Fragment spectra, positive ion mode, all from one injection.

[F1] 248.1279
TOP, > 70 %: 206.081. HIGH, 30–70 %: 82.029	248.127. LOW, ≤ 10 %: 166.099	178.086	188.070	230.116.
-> C14H18NO3+; most likely C14H17NO3 as [M+H]+. No structure assigned. Elutes at 2.4 min.
Peak formulas, by exact mass: 82.029 C4H4NO+; 178.086 C10H12NO2+ loss of C4H6O; 188.070 C11H10NO2+ loss of C3H8O; 206.081 C11H12NO3+ loss of C3H6; 248.127 precursor

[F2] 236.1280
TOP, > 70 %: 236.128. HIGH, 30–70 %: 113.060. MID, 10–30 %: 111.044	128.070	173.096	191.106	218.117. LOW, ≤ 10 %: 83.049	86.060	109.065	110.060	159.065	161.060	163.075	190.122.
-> Ion formula C13H18NO3+; adduct and structure open. Elutes at 2.5 min.
Peak formulas, by exact mass: 83.049 C5H7O+; 86.060 C4H8NO+; 109.065 C7H9O+; 110.060 C6H8NO+; 111.044 C6H7O2+; 113.060 C6H9O2+; 128.070 C6H10NO2+; 161.060 C10H9O2+ loss of C3H9NO; 163.075 C10H11O2+ loss of C3H7NO; 173.096 C12H13O+ loss of CH5NO2; 190.122 C12H16NO+ loss of CH2O2; 191.106 C12H15O2+ loss of CH3NO; 218.117 C13H16NO2+ loss of H2O; 236.128 precursor

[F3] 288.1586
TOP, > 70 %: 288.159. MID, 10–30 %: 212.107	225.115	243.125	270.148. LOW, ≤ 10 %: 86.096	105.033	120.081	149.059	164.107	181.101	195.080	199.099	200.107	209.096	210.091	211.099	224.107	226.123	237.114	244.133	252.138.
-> C17H22NO3+; most likely C17H21NO3 as [M+H]+. No structure assigned. Elutes at 2.5 min.
Peak formulas, by exact mass: 86.096 C5H12N+; 105.033 C7H5O+; 120.081 C8H10N+; 149.059 C9H9O2+; 164.107 C10H14NO+; 181.101 C14H13+; 195.080 C14H11O+ loss of C3H11NO2; 200.107 C13H14NO+ loss of C4H8O2; 209.096 C15H13O+ loss of C2H9NO2; 210.091 C14H12NO+ loss of C3H10O2; 212.107 C14H14NO+ loss of C3H8O2; 224.107 C15H14NO+ loss of C2H8O2; 225.115 C15H15NO+•; 226.123 C15H16NO+ loss of C2H6O2; 243.125 C15H17NO2+•; 244.133 C15H18NO2+ loss of C2H4O; 252.138 C17H18NO+ loss of 2 H2O; 270.148 C17H20NO2+ loss of H2O; 288.159 precursor

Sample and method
Sample origin: Homo sapiens
MS platform: Q Exactive
Clinical group: no disease reported
Material: tooth powder
Method: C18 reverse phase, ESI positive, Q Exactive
Extract: methanol-water (1:1)
Data set: phase2 1000 teeth
Tags: Teeth, Stains
